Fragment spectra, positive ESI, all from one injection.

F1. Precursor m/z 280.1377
[97.0084 | 382; 97.0295 | 640 C5H5O2+; 104.1288 | 432; 114.0913 | 943 C6H12NO+; 127.0344 | 515; 130.0854 | 644 C6H12NO2+; 134.0918 | 457; 142.0428 | 424; 143.0336 | 428 C6H7O4+; 143.0571 | 818; 144.0642 | 519 C6H10NO3+; 149.0173 | 1666; 150.0784 | 710; 150.0918 | 935 C9H12NO+; 154.0869 | 449 C8H12NO2+; 156.1009 | 1462 C8H14NO2+; 160.1034 | 532; 161.0654 | 1765; 168.1040 | 607; 180.1089 | 835; 188.0875 | 395; 191.0430 | 399; 196.0945 | 449; 198.1113 | 4854 C10H16NO3+ loss of CH6O4; 199.1194 | 478; 200.0910 | 407 C9H14NO4+ loss of C2H8O3; 216.1209 | 10000 C10H18NO4+ loss of CH2O2 + H2O; 217.1171 | 1155; 218.1246 | 635; 221.0198 | 789; 235.1399 | 386; 242.1049 | 469; 244.1181 | 4932 C11H18NO5+ loss of 2 H2O; 245.1217 | 719; 262.1323 | 2385; 263.1122 | 764 C11H19O7+ loss of NH3]
C11H22NO7+; most likely C11H21NO7 as [M+H]+. No structure assigned. Class: Carboxylic acids and derivatives. Confidence 0.93. Elutes at 0.3 min.
Ranked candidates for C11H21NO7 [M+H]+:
- CC(C)C(NCC(=O)C(O)C(O)C(O)CO)C(=O)O: 0.22
- N-(1-Deoxy-1-fructosyl)valine, CC(C)C(NCC1(O)OC(CO)C(O)C1O)C(=O)O: 0.20
- N-(1-deoxy-fructopyranos-1-yl)-valine betaine, CC(C)C(NCC1(O)OCC(O)C(O)C1O)C(=O)O: 0.19
- CC(C)C(NC(C=O)C(O)C(O)C(O)CO)C(=O)O: 0.08
- other: 0.31

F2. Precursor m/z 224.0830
[99.0048 | 289; 115.0510 | 269; 120.0292 | 269; 125.0156 | 10000 C7H6Cl+ loss of C5H9NO; 127.0113 | 2632; 127.9929 | 317; 128.0626 | 864; 129.0697 | 655 C10H9+ loss of C2H6ClNO; 130.0766 | 426; 138.9931 | 370; 141.0132 | 277; 144.0925 | 840; 145.0966 | 273; 149.0115 | 338; 151.0315 | 1064 C9H8Cl+ loss of C3H7NO; 153.0523 | 815; 154.0768 | 792; 155.0564 | 354; 163.0311 | 1285 C10H8Cl+ loss of C2H7NO; 164.0266 | 382; 164.9745 | 301; 165.0081 | 804; 165.0424 | 920; 166.0200 | 446; 166.0524 | 321; 177.0424 | 482; 179.0605 | 1515 C11H12Cl+ loss of CH3NO; 180.0602 | 583; 181.0661 | 498; 189.0414 | 386; 206.0728 | 502 C12H13ClN+ loss of H2O; 207.0571 | 2053 C12H12ClO+ loss of NH3; 208.0673 | 558]
The ion is C12H15ClNO+. Confidence 1.00. Elutes at 2.7 min.

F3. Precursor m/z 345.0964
[144.0934 | 343; 145.1010 | 464 C11H13+; 157.0927 | 533; 164.0452 | 362; 169.0130 | 501 C7H5O5+; 173.1293 | 343; 175.1520 | 324; 185.0891 | 329; 189.1231 | 399; 201.0719 | 362; 215.0287 | 436; 233.0396 | 561; 233.8872 | 362; 237.1572 | 427; 238.0846 | 343; 269.0482 | 348; 272.2188 | 334; 282.0117 | 338; 283.0426 | 403; 284.0551 | 1113; 285.0489 | 760; 287.0409 | 793; 297.0394 | 2076 C16H9O6+ loss of C2H8O; 298.0182 | 612; 298.9829 | 376; 300.0224 | 385; 301.0638 | 376; 311.0388 | 612; 312.0600 | 1061; 313.0740 | 380; 315.0470 | 10000 C16H11O7+ loss of C2H6; 316.0178 | 431; 316.0508 | 2452; 327.0823 | 1043; 330.0746 | 1344; 345.0972 | 2583 C18H17O7+ (precursor)]
C18H17O7+; most likely C18H16O7 as [M+H]+. No structure assigned. Confidence 0.94. Elutes at 3.9 min.
Ranked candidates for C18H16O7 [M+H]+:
- Xanthomicrol, COc1c(OC)c(O)c2c(=O)cc(-c3ccc(O)cc3)oc2c1OC: 0.14
- Nevadensin, COc1ccc(-c2cc(=O)c3c(O)c(OC)c(O)c(OC)c3o2)cc1: 0.06
- 5,3'-Dihydroxy-7,8,2'-trimethoxyisoflavone, COc1cc(O)c2c(=O)c(-c3cccc(O)c3OC)coc2c1OC: 0.03
- other: 0.77

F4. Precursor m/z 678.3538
[126.0229 | 550 C2H8NO3S+; 159.1170 | 564 C12H15+; 161.1350 | 286; 164.0375 | 283; 171.1193 | 211; 199.1472 | 771 C15H19+; 201.1639 | 356; 208.0634 | 781 C7H14NO4S+; 209.1288 | 260; 211.1491 | 255; 213.1612 | 653; 227.1412 | 805 C16H19O+; 227.1756 | 305; 228.1443 | 410; 241.1914 | 449; 260.0999 | 242; 281.1803 | 226; 319.2343 | 1013; 320.2423 | 493; 337.2495 | 3589 C24H33O+; 338.2162 | 300; 338.2538 | 1621; 352.1635 | 387; 354.1792 | 305; 368.1757 | 281; 421.2133 | 212; 462.1584 | 341; 462.2651 | 10000 C22H40NO9+; 463.1963 | 404 C21H35O9S+; 463.2678 | 2839; 464.2726 | 857; 480.2772 | 985; 481.2799 | 416; 498.2489 | 237; 498.2967 | 214; 675.3753 | 224]
C32H56NO12S+; most likely C32H55NO12S as [M+H]+. No structure assigned. Class: Steroids and steroid derivatives. Confidence 0.92. Elutes at 4.1 min.
Ranked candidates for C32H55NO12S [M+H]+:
- CC(CCC(=O)NCCS(=O)(=O)O)C1CCC2C3C(O)CC4CC(OC5OC(CO)C(O)C(O)C5O)CCC4(C)C3CC(O)C12C: 0.43
- other: 0.57

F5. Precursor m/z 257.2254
[95.0871 | 1902; 96.0892 | 586; 105.0700 | 3313 C8H9+; 106.0738 | 519; 107.0838 | 2937; 109.1019 | 3459 C8H13+; 119.0852 | 2913 C9H11+; 121.1029 | 1597; 122.0950 | 281; 123.1158 | 626 C9H15+; 133.0736 | 277; 133.0992 | 1874; 134.1077 | 293; 135.1177 | 1244 C10H15+; 137.1300 | 352; 145.1000 | 487 C11H13+; 146.1124 | 289; 147.1174 | 8369 C11H15+; 148.1243 | 892; 149.1319 | 3638 C11H17+; 150.1391 | 860; 157.1028 | 364; 159.1145 | 333; 160.1175 | 356; 161.1322 | 7500 C12H17+ loss of C7H12; 162.1129 | 305; 162.1373 | 880; 163.1467 | 555 C12H19+ loss of C7H10; 173.1387 | 578; 175.1458 | 5078; 176.1580 | 792; 187.1486 | 594 C14H19+ loss of C5H10; 189.1615 | 1561; 201.1651 | 1628; 232.1065 | 277; 257.2258 | 10000 C19H29+ (precursor)]
The ion is C19H29+. Confidence 1.00. Elutes at 5.2 min.
Ranked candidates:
- Androstenol, CC12C=CCC1C1CCC3CC(O)CCC3(C)C1CC2 as [M+H-H2O]+: 0.07
- Androstane-3,17-diol, CC12CCC3C(CCC4CC(O)CCC43C)C1CCC2O as [M+H-2H2O]+: 0.04
- other: 0.89

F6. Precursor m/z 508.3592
[107.0832 | 1292; 145.1028 | 3342; 147.1139 | 1797; 148.0039 | 6792; 157.1033 | 1772; 159.1194 | 2644; 173.1314 | 1072 C13H17+; 185.1275 | 1425; 199.1484 | 3501 C15H19+; 200.1258 | 2357; 201.1363 | 1084; 201.1628 | 1516 C15H21+; 213.1636 | 2681 C16H21+; 214.1687 | 1437; 215.1434 | 1060 C15H19O+; 215.1825 | 1346; 223.1494 | 1053 C17H19+; 225.1631 | 1121 C17H21+; 227.1769 | 3440 C17H23+; 229.1572 | 1589 C16H21O+; 241.1906 | 3228; 253.1958 | 3513 C19H25+; 255.2057 | 1383; 269.1922 | 1571; 271.2002 | 1072; 281.2281 | 1870; 338.2537 | 1060 C16H36NO6+; 339.2710 | 1188; 379.2734 | 3057; 379.3021 | 6206 C20H43O6+; 380.3008 | 2296 C19H42NO6+; 454.2517 | 1346; 454.3328 | 10000 C29H44NO3+ loss of 3 H2O; 455.3385 | 3921; 488.2662 | 3040; 489.2836 | 1418]
C29H50NO6+; most likely C29H49NO6 as [M+H]+. No structure assigned. Class: Steroids and steroid derivatives. Confidence 0.93. Elutes at 5.3 min.
Ranked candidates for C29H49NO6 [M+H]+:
- CC(CCCC(C)C1CCC2C3C(O)CC4CC(O)CCC4(C)C3CC(O)C12C)C(=O)NCC(=O)O (in silico): 0.16
- other: 0.84

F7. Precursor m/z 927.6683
[321.2567 | 410 C24H33+; 339.2669 | 1261 C24H35O+; 340.2710 | 346; 428.3136 | 10000 C27H42NO3+; 429.3177 | 3127; 430.3184 | 374; 446.3252 | 2205 C27H44NO4+; 447.3266 | 635; 464.3345 | 851 C27H46NO5+; 465.3380 | 364]
The ion is C54H91N2O10+. Class: Steroids and steroid derivatives. Confidence 0.99. Elutes at 5.5 min.
Ranked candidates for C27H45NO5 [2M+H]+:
- COC(=O)CNC(=O)CCC(C)C1CCC2C3C(O)CC4CC(O)CCC4(C)C3CCC12C: 0.13
- Sarcoursodeoxycholic acid, CC(CCC(=O)N(C)CC(=O)O)C1CCC2C3C(O)CC4CC(O)CCC4(C)C3CCC12C: 0.10
- Ala-HDCA, CC(NC(=O)CCC(C)C1CCC2C3CC(O)C4CC(O)CCC4(C)C3CCC12C)C(=O)O (in silico): 0.07
- Alanine conjugated chenodeoxycholic acid, CC(NC(=O)CCC(C)C1CCC2C3C(O)CC4CC(O)CCC4(C)C3CCC12C)C(=O)O: 0.05
- other: 0.65

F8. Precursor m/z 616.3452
[122.0597 | 856 C7H8NO+; 134.0613 | 326; 140.0699 | 654 C7H10NO2+; 152.0718 | 1113; 170.0796 | 390; 188.0911 | 3965 C8H14NO4+; 189.0908 | 332; 206.1036 | 828 C8H16NO5+; 220.0395 | 938; 276.0638 | 465; 294.0713 | 782 C10H17NO7P+; 313.1695 | 222; 313.2725 | 10000 C19H37O3+; 314.2767 | 2108; 315.2820 | 261; 514.2913 | 938 C26H45NO7P+; 515.3001 | 237; 532.3037 | 1119 C26H47NO8P+ loss of CH8O4; 533.3027 | 367; 562.3100 | 207]
C27H55NO12P+; most likely C27H54NO12P as [M+H]+. No structure assigned. Class: Glycerophospholipids. Confidence 0.91. Elutes at 5.7 min.
Ranked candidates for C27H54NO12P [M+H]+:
- CCCCCCCCCCCCCCCC(=O)OCC(O)COP(=O)(O)OCCNCC1(O)OCC(O)C(O)C1O: 0.41
- CCCCCCCCCCCCCCCC(=O)OC(CO)COP(=O)(O)OCCNCC1(O)OCC(O)C(O)C1O: 0.13
- other: 0.46

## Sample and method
Source given for the study: animalia
Instrument: maXis
Preparation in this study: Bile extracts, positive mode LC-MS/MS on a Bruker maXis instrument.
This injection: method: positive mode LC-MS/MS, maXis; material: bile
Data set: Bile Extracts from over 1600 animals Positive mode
Tags: Bile Acids, Animals, Bile Salts
